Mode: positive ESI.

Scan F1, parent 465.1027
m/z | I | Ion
303.0495 | 100 | C15H11O7+
229.0494 | 6 | C13H9O4+
153.0181 | 6 | C7H5O4+
304.0528 | 6 | 
137.0233 | 4 | C7H5O3+
257.0439 | 4 | 
201.0545 | 2 | 
165.0184 | 2 | 
85.0289 | 2 | 
Call: Ion formula C21H21O12+; adduct and structure open. Confidence 1.00. Collision energy 27.5.

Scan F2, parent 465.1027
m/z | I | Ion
303.0497 | 100 | C15H11O7+
229.0495 | 5 | C13H9O4+
153.0182 | 5 | C7H5O4+
304.0531 | 5 | 
137.0234 | 5 | C7H5O3+
257.0443 | 4 | 
165.0184 | 3 | 
201.0546 | 2 | 
Call: Ion formula C21H21O12+; adduct and structure open. Confidence 1.00. Collision energy 27.5.

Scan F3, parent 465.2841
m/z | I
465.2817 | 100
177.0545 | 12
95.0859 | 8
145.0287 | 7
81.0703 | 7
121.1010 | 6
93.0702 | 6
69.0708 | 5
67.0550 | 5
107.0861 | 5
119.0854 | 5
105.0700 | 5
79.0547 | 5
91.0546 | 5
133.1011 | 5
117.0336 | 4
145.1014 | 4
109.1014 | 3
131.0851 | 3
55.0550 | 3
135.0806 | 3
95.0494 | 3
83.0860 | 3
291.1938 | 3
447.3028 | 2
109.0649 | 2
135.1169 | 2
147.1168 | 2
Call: Unknown. Collision energy 27.5.

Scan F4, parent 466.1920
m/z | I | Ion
85.0290 | 100 | C4H5O2+
145.0496 | 49 | C6H9O4+
153.0182 | 47 | C7H5O4+
97.0289 | 36 | C5H5O2+
125.0599 | 32 | C7H9O2+
127.0391 | 28 | C6H7O3+
69.0343 | 19 | C4H5O+
304.0529 | 17 | 
163.0605 | 14 | C6H11O5+
61.0292 | 11 | C2H5O2+
81.0342 | 11 | C5H5O+
109.0288 | 11 | C6H5O2+
89.0604 | 10 | C4H9O2+
111.0446 | 8 | C6H7O2+
303.0494 | 8 | 
57.0344 | 7 | C3H5O+
91.0395 | 6 | C3H7O3+
139.0391 | 6 | C7H7O3+
71.0499 | 5 | C4H7O+
155.0703 | 5 | C8H11O3+
73.0291 | 5 | C3H5O2+
65.0395 | 5 | C5H5+
167.0706 | 5 | C9H11O3+
55.0187 | 5 | C3H3O+
407.1203 | 5 | C16H23O12+ loss of C3H9N
99.0446 | 4 | C5H7O2+
466.1949 | 4 | C19H32NO12+ (precursor)
137.0595 | 4 | 
Call: Ion C19H32NO12+, likely [M+NH4]+ of C19H28O12; structure open. Confidence 0.94. Collision energy 27.5.

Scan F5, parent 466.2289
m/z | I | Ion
269.1387 | 100 | C14H21O5+
153.0183 | 93 | C7H5O4+
251.1282 | 78 | C14H19O4+
143.0703 | 77 | C7H11O3+
121.1015 | 66 | C9H13+
95.0497 | 62 | C6H7O+
167.0703 | 60 | C9H11O3+
145.1012 | 60 | C11H13+
191.1066 | 54 | C12H15O2+
205.1225 | 52 | C13H17O2+
93.0704 | 50 | C7H9+
125.0602 | 45 | C7H9O2+
209.1172 | 45 | C12H17O3+
287.1486 | 44 | C14H23O6+
187.1117 | 44 | C13H15O+
233.1167 | 41 | C14H17O3+
181.1225 | 39 | C11H17O2+
105.0706 | 33 | C8H9+
163.1121 | 32 | C11H15O+
137.0599 | 31 | C8H9O2+
107.0861 | 30 | C8H11+
69.0707 | 29 | C5H9+
81.0706 | 29 | C6H9+
97.0655 | 28 | C6H9O+
71.0501 | 27 | C4H7O+
161.0597 | 26 | C10H9O2+
83.0499 | 26 | C5H7O+
199.1332 | 26 | C11H19O3+
Call: Ion C20H36NO11+, likely [M+NH4]+ of C20H32O11; structure open. Confidence 0.95. Collision energy 27.5.

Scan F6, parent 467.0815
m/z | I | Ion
153.0182 | 100 | C7H5O4+
143.0339 | 6 | C6H7O4+
79.0185 | 5 | C5H3O+
127.0391 | 5 | C6H7O3+
69.0343 | 3 | 
125.0236 | 3 | 
154.0215 | 2 | 
Call: Ion formula C20H19O13+; adduct and structure open. Confidence 1.00. Collision energy 27.5.

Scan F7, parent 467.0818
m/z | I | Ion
153.0183 | 100 | C7H5O4+
143.0339 | 7 | C6H7O4+
79.0185 | 6 | C5H3O+
127.0392 | 5 | C6H7O3+
125.0235 | 3 | 
69.0343 | 3 | 
154.0216 | 3 | 
151.0390 | 3 | 
Call: Ion formula C20H19O13+; adduct and structure open. Likely class: Benzene and substituted derivatives. Confidence 1.00. Collision energy 27.5.

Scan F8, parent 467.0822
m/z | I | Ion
153.0183 | 100 | C7H5O4+
79.0185 | 8 | C5H3O+
143.0340 | 8 | C6H7O4+
81.0706 | 5 | C6H9+
95.0861 | 4 | C7H11+
125.0235 | 4 | 
81.0341 | 3 | 
93.0705 | 3 | 
97.0289 | 3 | 
69.0707 | 3 | 
107.0860 | 3 | 
109.1017 | 3 | 
55.0551 | 3 | 
69.0343 | 3 | 
154.0216 | 3 | 
119.0857 | 2 | 
105.0703 | 2 | 
127.0392 | 2 | 
121.1015 | 2 | 
Call: Ion formula C20H19O13+; adduct and structure open. Confidence 1.00. Collision energy 27.5.

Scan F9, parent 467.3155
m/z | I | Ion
467.3157 | 100 | C30H43O4+ (precursor)
119.0858 | 9 | C9H11+
173.1326 | 8 | C13H17+
105.0703 | 8 | C8H9+
421.3103 | 6 | C29H41O2+ loss of CH2O2
95.0860 | 6 | C7H11+
145.1012 | 6 | C11H13+
107.0859 | 6 | C8H11+
121.1014 | 6 | C9H13+
175.1481 | 5 | C13H19+
159.1170 | 5 | C12H15+
93.0705 | 5 | C7H9+
187.1481 | 5 | C14H19+
133.1011 | 5 | C10H13+
81.0707 | 4 | C6H9+
213.1272 | 4 | C15H17O+
449.3066 | 4 | C30H41O3+ loss of H2O
231.1378 | 4 | C15H19O2+
131.0855 | 4 | C10H11+
185.1326 | 4 | C14H17+
423.2891 | 4 | 
147.1167 | 3 | C11H15+
157.1014 | 3 | C12H13+
79.0549 | 3 | C6H7+
67.0550 | 3 | C5H7+
69.0707 | 3 | C5H9+
109.1013 | 3 | C8H13+
143.0855 | 2 | C11H11+
Call: Level 3: related to the [M+H-H2O]+ ion of enoxolone, CC1(C(=O)O)CCC2(C)CCC3(C)C(=CC(=O)C4C5(C)CCC(O)C(C)(C)C5CCC43C)C2C1, with +O -H2 (+13.9793 Da). That gives C30H43O4+. Reads as CH2 oxidized to a carbonyl. Treat the relationship as a lead only. Collision energy 27.5.

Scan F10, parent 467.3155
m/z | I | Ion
153.0182 | 100 | 
105.0702 | 80 | C8H9+
119.0857 | 79 | C9H11+
145.1010 | 55 | C11H13+
131.0857 | 48 | C10H11+
81.0705 | 47 | C6H9+
133.1012 | 46 | C10H13+
467.3141 | 44 | C30H43O4+ (precursor)
159.1171 | 41 | C12H15+
107.0859 | 41 | C8H11+
157.1013 | 39 | C12H13+
95.0859 | 37 | C7H11+
93.0704 | 36 | C7H9+
199.1479 | 35 | C15H19+
83.0499 | 35 | C5H7O+
147.1166 | 35 | C11H15+
143.0856 | 34 | C11H11+
173.1324 | 33 | C13H17+
185.1325 | 33 | C14H17+
187.1484 | 31 | C14H19+
109.1015 | 30 | C8H13+
121.1014 | 30 | C9H13+
91.0548 | 29 | C7H7+
421.3104 | 29 | C29H41O2+ loss of CH2O2
171.1167 | 25 | C13H15+
203.1432 | 24 | C14H19O+
79.0548 | 24 | C6H7+
67.0549 | 23 | C5H7+
Call: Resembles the [M+H-H2O]+ spectrum of enoxolone (CC1(C(=O)O)CCC2(C)CCC3(C)C(=CC(=O)C4C5(C)CCC(O)C(C)(C)C5CCC43C)C2C1, m/z 453.3363); the precursor differs by +O -H2. That gives C30H43O4+. The scaffold is a hypothesis. Collision energy 27.5.

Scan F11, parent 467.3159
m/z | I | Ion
421.3105 | 100 | C29H41O2+ loss of CH2O2
81.0706 | 59 | C6H9+
95.0861 | 57 | C7H11+
93.0705 | 55 | C7H9+
119.0857 | 50 | C9H11+
121.1013 | 49 | C9H13+
107.0860 | 49 | C8H11+
67.0551 | 47 | C5H7+
79.0549 | 41 | C6H7+
105.0703 | 40 | C8H9+
133.1012 | 37 | C10H13+
109.1016 | 37 | C8H13+
69.0707 | 36 | C5H9+
293.2105 | 35 | 
145.1011 | 34 | C11H13+
153.0184 | 32 | 
275.2010 | 32 | 
91.0547 | 32 | C7H7+
55.0551 | 30 | C4H7+
157.1013 | 27 | C12H13+
131.0857 | 27 | C10H11+
171.1168 | 27 | C13H15+
173.1324 | 27 | C13H17+
403.3005 | 27 | 
187.1483 | 26 | C14H19+
147.1170 | 25 | C11H15+
159.1168 | 25 | C12H15+
449.3098 | 25 | 
Call: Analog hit: enoxolone | CC1(C(=O)O)CCC2(C)CCC3(C)C(=CC(=O)C4C5(C)CCC(O)C(C)(C)C5CCC43C)C2C1 | [M+H-H2O]+ | delta +13.9793 | +O -H2. Ion formula C30H43O4+. Likely change: CH2 oxidized to a carbonyl. Treat the relationship as a lead only. Collision energy 27.5.

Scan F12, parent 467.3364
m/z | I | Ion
81.0705 | 100 | C6H9+
67.0550 | 88 | C5H7+
95.0860 | 75 | C7H11+
55.0551 | 69 | C4H7+
97.1016 | 66 | C7H13+
125.0962 | 59 | C8H13O+
79.0549 | 56 | C6H7+
189.1122 | 56 | C9H17O4+
107.0858 | 54 | C8H11+
431.3157 | 50 | C27H43O4+ loss of 2 H2O
93.0704 | 50 | C7H9+
83.0862 | 42 | C6H11+
109.1015 | 42 | C8H13+
279.2318 | 41 | C18H31O2+
105.0703 | 34 | C8H9+
91.0548 | 32 | C7H7+
121.1014 | 31 | C9H13+
119.0857 | 31 | C9H11+
69.0707 | 29 | C5H9+
145.1011 | 27 | C11H13+
173.1322 | 23 | C13H17+
133.1012 | 22 | C10H13+
135.1168 | 21 | C10H15+
131.0857 | 20 | C10H11+
159.1169 | 20 | C12H15+
147.1166 | 18 | C11H15+
413.3046 | 17 | C27H41O3+ loss of 3 H2O
161.1322 | 17 | C12H17+
Call: Ion formula C27H47O6+; adduct and structure open. Likely class: Fatty Acyls. Confidence 0.97. Collision energy 27.5.

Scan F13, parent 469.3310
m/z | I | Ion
469.3327 | 100 | C30H45O4+ (precursor)
95.0860 | 25 | C7H11+
119.0858 | 19 | C9H11+
107.0859 | 19 | C8H11+
105.0702 | 16 | C8H9+
81.0705 | 16 | C6H9+
121.1014 | 16 | C9H13+
93.0704 | 15 | C7H9+
189.1637 | 14 | C14H21+
451.3234 | 14 | 
133.1013 | 13 | C10H13+
145.1012 | 11 | C11H13+
109.1016 | 11 | C8H13+
423.3281 | 11 | 
175.1482 | 10 | C13H19+
67.0550 | 10 | C5H7+
147.1166 | 9 | C11H15+
439.3213 | 9 | C29H43O3+ loss of CH2O
187.1484 | 8 | C14H19+
131.0856 | 8 | C10H11+
79.0549 | 8 | C6H7+
69.0706 | 7 | C5H9+
135.1169 | 7 | C10H15+
157.1010 | 7 | C12H13+
159.1168 | 7 | C12H15+
91.0547 | 6 | C7H7+
173.1327 | 6 | C13H17+
55.0550 | 6 | C4H7+
Call: Ion C30H45O4+, likely [M+H]+ of C30H44O4; structure open. Likely class: Prenol lipids. Confidence 0.79. Collision energy 27.5.
Possible structures for C30H44O4 [M+H]+ (probability): CC1(C(=O)O)CCC2(C)CCC3(C)C(=C2C1)CC(=O)C1C2(C)CCC(=O)C(C)(C)C2CCC13C 8%; CC1(C)CCC23CCC4(C)C(CCC5C6(C)CC(=O)C(=O)C(C)(C)C6CCC54C)C2C1OC3=O 3%; other 89%

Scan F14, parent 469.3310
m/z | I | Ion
469.3319 | 100 | C30H45O4+ (precursor)
95.0861 | 27 | C7H11+
119.0858 | 24 | C9H11+
107.0859 | 17 | C8H11+
105.0703 | 16 | C8H9+
189.1638 | 16 | C14H21+
423.3274 | 14 | C29H43O2+ loss of CH2O2
133.1012 | 13 | C10H13+
81.0706 | 13 | C6H9+
121.1014 | 12 | C9H13+
145.1012 | 12 | C11H13+
109.1016 | 11 | C8H13+
93.0704 | 11 | C7H9+
451.3213 | 10 | C30H43O3+ loss of H2O
175.1481 | 10 | C13H19+
187.1482 | 10 | C14H19+
67.0550 | 9 | C5H7+
147.1167 | 9 | C11H15+
135.1169 | 8 | C10H15+
157.1011 | 7 | C12H13+
173.1324 | 7 | C13H17+
217.1589 | 7 | C15H21O+
69.0706 | 7 | C5H9+
199.1481 | 6 | C15H19+
131.0856 | 6 | C10H11+
55.0551 | 6 | C4H7+
159.1168 | 6 | C12H15+
233.1538 | 6 | C15H21O2+
Call: Ion C30H45O4+, likely [M+H]+ of C30H44O4; structure open. Confidence 0.79. Collision energy 27.5.
Possible structures for C30H44O4 [M+H]+ (probability): CC1(C(=O)O)CCC2(C)CCC3(C)C(=C2C1)CC(=O)C1C2(C)CCC(=O)C(C)(C)C2CCC13C 8%; CC1(C)CCC23CCC4(C)C(CCC5C6(C)CC(=O)C(=O)C(C)(C)C6CCC54C)C2C1OC3=O 3%; other 89%

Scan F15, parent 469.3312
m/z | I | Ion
119.0857 | 100 | C9H11+
105.0703 | 80 | C8H9+
187.1481 | 79 | C14H19+
145.1012 | 75 | C11H13+
107.0859 | 64 | C8H11+
205.1587 | 63 | C14H21O+
133.1013 | 61 | C10H13+
95.0860 | 60 | C7H11+
131.0856 | 58 | C10H11+
147.1168 | 50 | C11H15+
201.1638 | 50 | C15H21+
81.0706 | 49 | C6H9+
173.1326 | 48 | C13H17+
121.1014 | 45 | C9H13+
159.1169 | 45 | C12H15+
93.0704 | 40 | C7H9+
423.3263 | 36 | C29H43O2+ loss of CH2O2
199.1481 | 35 | C15H19+
109.1015 | 34 | C8H13+
91.0547 | 31 | C7H7+
185.1325 | 31 | C14H17+
157.1016 | 28 | C12H13+
175.1482 | 28 | C13H19+
189.1637 | 26 | C14H21+
405.3155 | 24 | C29H41O+ loss of CH2O2 + H2O
99.0810 | 24 | C6H11O+
161.1326 | 24 | C12H17+
83.0498 | 23 | C5H7O+
Call: Ion C30H45O4+, likely [M+H]+ of C30H44O4; structure open. Confidence 0.79. Collision energy 27.5.
Possible structures for C30H44O4 [M+H]+ (probability): CC1(C(=O)O)CCC2(C)CCC3(C)C(=C2C1)CC(=O)C1C2(C)CCC(=O)C(C)(C)C2CCC13C 8%; CC1(C)CCC23CCC4(C)C(CCC5C6(C)CC(=O)C(=O)C(C)(C)C6CCC54C)C2C1OC3=O 3%; other 89%

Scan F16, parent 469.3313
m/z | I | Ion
119.0859 | 100 | C9H11+
187.1482 | 85 | C14H19+
93.0705 | 80 | C7H9+
133.1013 | 79 | C10H13+
95.0861 | 78 | C7H11+
107.0860 | 77 | C8H11+
189.1638 | 74 | C14H21+
105.0702 | 73 | C8H9+
469.3347 | 68 | C30H45O4+ (precursor)
81.0705 | 62 | C6H9+
145.1013 | 58 | C11H13+
121.1014 | 58 | C9H13+
203.1795 | 56 | 
131.0856 | 50 | C10H11+
147.1169 | 45 | C11H15+
199.1480 | 44 | C15H19+
109.1015 | 44 | C8H13+
159.1167 | 43 | C12H15+
217.1588 | 40 | C15H21O+
91.0548 | 39 | C7H7+
405.3142 | 38 | 
175.1481 | 37 | C13H19+
201.1637 | 36 | 
161.1326 | 34 | C12H17+
177.1639 | 34 | C13H21+
173.1324 | 33 | C13H17+
79.0550 | 32 | C6H7+
157.1013 | 32 | C12H13+
Call: C30H44O4, [M+H]+: C1CC2C(C)(C)C(=O)CCC2(C)C2C(=O)CC3=C4CC(C)(C(=O)O)CCC4(C)CCC3(C)C12C or an isomer (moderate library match). Collision energy 27.5.

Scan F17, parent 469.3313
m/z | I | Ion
469.3324 | 100 | C30H45O4+ (precursor)
95.0860 | 29 | C7H11+
107.0859 | 26 | C8H11+
119.0857 | 26 | C9H11+
121.1014 | 24 | C9H13+
81.0705 | 24 | C6H9+
423.3264 | 24 | C29H43O2+ loss of CH2O2
133.1012 | 19 | C10H13+
93.0704 | 18 | C7H9+
105.0703 | 18 | C8H9+
67.0550 | 17 | C5H7+
55.0551 | 16 | C4H7+
145.1011 | 16 | C11H13+
175.1481 | 16 | C13H19+
189.1637 | 16 | C14H21+
69.0706 | 13 | C5H9+
109.1014 | 13 | C8H13+
97.1016 | 13 | C7H13+
79.0548 | 12 | C6H7+
83.0861 | 12 | C6H11+
147.1168 | 12 | C11H15+
131.0856 | 11 | C10H11+
135.1169 | 11 | C10H15+
187.1482 | 10 | C14H19+
125.0962 | 10 | C8H13O+
91.0548 | 9 | C7H7+
173.1324 | 9 | C13H17+
451.3227 | 9 | C30H43O3+ loss of H2O
Call: Ion C30H45O4+, likely [M+H]+ of C30H44O4; structure open. Confidence 0.78. Collision energy 27.5.
Possible structures for C30H44O4 [M+H]+ (probability): CC1(C(=O)O)CCC2(C)CCC3(C)C(=C2C1)CC(=O)C1C2(C)CCC(=O)C(C)(C)C2CCC13C 8%; CC1(C)CCC23CCC4(C)C(CCC5C6(C)CC(=O)C(=O)C(C)(C)C6CCC54C)C2C1OC3=O 3%; other 89%

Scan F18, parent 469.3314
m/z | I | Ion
81.0705 | 100 | C6H9+
119.0858 | 71 | C9H11+
95.0861 | 56 | C7H11+
133.1013 | 51 | C10H13+
189.1638 | 50 | C14H21+
469.3323 | 50 | C30H45O4+ (precursor)
187.1483 | 49 | C14H19+
105.0703 | 48 | C8H9+
93.0705 | 46 | C7H9+
107.0859 | 46 | C8H11+
203.1795 | 45 | C15H23+
153.0184 | 44 | C7H5O4+
145.1012 | 41 | C11H13+
121.1014 | 36 | C9H13+
201.1636 | 33 | C15H21+
137.1325 | 31 | C10H17+
109.1016 | 30 | C8H13+
147.1170 | 30 | C11H15+
423.3260 | 29 | C29H43O2+ loss of CH2O2
451.3212 | 27 | C30H43O3+ loss of H2O
131.0855 | 26 | C10H11+
405.3162 | 26 | C29H41O+ loss of CH2O2 + H2O
199.1479 | 26 | C15H19+
175.1482 | 26 | C13H19+
159.1169 | 25 | C12H15+
157.1011 | 25 | C12H13+
173.1324 | 24 | C13H17+
91.0547 | 23 | C7H7+
Call: Ion C30H45O4+, likely [M+H]+ of C30H44O4; structure open. Confidence 0.78. Collision energy 27.5.
Possible structures for C30H44O4 [M+H]+ (probability): CC1(C(=O)O)CCC2(C)CCC3(C)C(=C2C1)CC(=O)C1C2(C)CCC(=O)C(C)(C)C2CCC13C 8%; CC1(C)CCC23CCC4(C)C(CCC5C6(C)CC(=O)C(=O)C(C)(C)C6CCC54C)C2C1OC3=O 3%; other 89%

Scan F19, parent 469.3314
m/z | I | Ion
175.1482 | 100 | C13H19+
119.0857 | 46 | C9H11+
469.3320 | 38 | C30H45O4+ (precursor)
95.0860 | 37 | C7H11+
189.1636 | 36 | C14H21+
105.0703 | 34 | C8H9+
107.0859 | 33 | C8H11+
163.1480 | 32 | C12H19+
81.0705 | 32 | C6H9+
93.0704 | 31 | C7H9+
133.1013 | 30 | C10H13+
187.1483 | 27 | C14H19+
145.1012 | 25 | C11H13+
121.1014 | 24 | C9H13+
131.0854 | 22 | C10H11+
69.0565 | 21 | 
159.1170 | 20 | C12H15+
451.3208 | 19 | C30H43O3+ loss of H2O
91.0549 | 18 | C7H7+
147.1169 | 16 | C11H15+
201.1640 | 15 | C15H21+
149.1323 | 15 | C11H17+
423.3284 | 15 | 
67.0549 | 13 | C5H7+
173.1324 | 12 | C13H17+
79.0547 | 12 | C6H7+
157.1009 | 12 | C12H13+
69.0707 | 12 | C5H9+
Call: Ion C30H45O4+, likely [M+H]+ of C30H44O4; structure open. Confidence 0.82. Collision energy 27.5.

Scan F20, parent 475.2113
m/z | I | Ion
137.0597 | 100 | C8H9O2+
270.0885 | 59 | C16H14O4+•
151.0754 | 55 | C9H11O2+
163.0754 | 32 | C10H11O2+
91.0547 | 29 | C7H7+
311.1273 | 27 | C19H19O4+
103.0546 | 22 | C8H7+
165.0911 | 21 | C10H13O2+
105.0703 | 21 | C8H9+
351.1584 | 20 | C22H23O4+
434.1722 | 19 | C26H26O6+•
187.0755 | 18 | C12H11O2+
255.0650 | 17 | C15H11O4+
131.0493 | 16 | C9H7O+
164.0833 | 16 | C10H12O2+•
81.0705 | 15 | C6H9+
95.0861 | 15 | C7H11+
189.0907 | 14 | C12H13O2+
149.0598 | 14 | C9H9O2+
93.0704 | 14 | C7H9+
107.0494 | 13 | C7H7O+
133.0648 | 13 | C9H9O+
107.0859 | 13 | C8H11+
119.0495 | 13 | C8H7O+
79.0548 | 13 | C6H7+
297.1121 | 13 | C18H17O4+
227.0709 | 12 | C14H11O3+
227.1066 | 12 | C15H15O2+
Call: Ion formula C29H31O6+; adduct and structure open. Confidence 0.94. Collision energy 27.5.

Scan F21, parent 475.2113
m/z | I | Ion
137.0597 | 100 | C8H9O2+
151.0753 | 65 | C9H11O2+
91.0548 | 32 | C7H7+
187.0753 | 31 | C12H11O2+
311.1275 | 28 | C19H19O4+
475.2114 | 26 | C29H31O6+ (precursor)
351.1588 | 22 | C22H23O4+
103.0546 | 20 | C8H7+
163.0753 | 17 | C10H11O2+
119.0493 | 16 | C8H7O+
159.0804 | 14 | C11H11O+
131.0491 | 14 | C9H7O+
270.0886 | 14 | C16H14O4+•
279.1013 | 12 | C18H15O3+
149.0598 | 12 | C9H9O2+
165.0910 | 12 | C10H13O2+
164.0835 | 11 | C10H12O2+•
81.0705 | 10 | C6H9+
105.0703 | 10 | C8H9+
95.0861 | 10 | C7H11+
227.1065 | 9 | C15H15O2+
107.0494 | 9 | C7H7O+
122.0365 | 9 | 
297.1119 | 9 | C18H17O4+
283.1331 | 8 | C18H19O3+
147.0441 | 8 | C9H7O2+
131.0854 | 8 | C10H11+
151.0393 | 8 | C8H7O3+
Call: Ion formula C29H31O6+; adduct and structure open. Confidence 0.94. Collision energy 27.5.

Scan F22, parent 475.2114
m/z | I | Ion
137.0598 | 100 | C8H9O2+
151.0754 | 98 | C9H11O2+
91.0548 | 37 | C7H7+
119.0494 | 23 | C8H7O+
333.1485 | 19 | C22H21O3+
165.0911 | 15 | C10H13O2+
475.2126 | 12 | C29H31O6+ (precursor)
122.0364 | 11 | C7H6O2+•
318.1249 | 10 | 
105.0702 | 8 | C8H9+
103.0547 | 8 | C8H7+
351.1592 | 7 | C22H23O4+
163.0752 | 6 | C10H11O2+
273.1273 | 6 | C20H17O+
275.1065 | 6 | C19H15O2+
285.1129 | 6 | C17H17O4+
187.0753 | 5 | C12H11O2+
227.1065 | 5 | C15H15O2+
299.1280 | 5 | C18H19O4+
81.0705 | 5 | C6H9+
94.0419 | 5 | 
95.0862 | 5 | C7H11+
95.0497 | 5 | C6H7O+
107.0860 | 5 | C8H11+
119.0859 | 5 | C9H11+
133.1013 | 5 | C10H13+
131.0492 | 4 | C9H7O+
79.0550 | 4 | C6H7+
Call: Ion formula C29H31O6+; adduct and structure open. Confidence 0.94. Collision energy 27.5.

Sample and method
Source given for the study: Callistemon rigidus
Acquired on: Q Exactive
Project: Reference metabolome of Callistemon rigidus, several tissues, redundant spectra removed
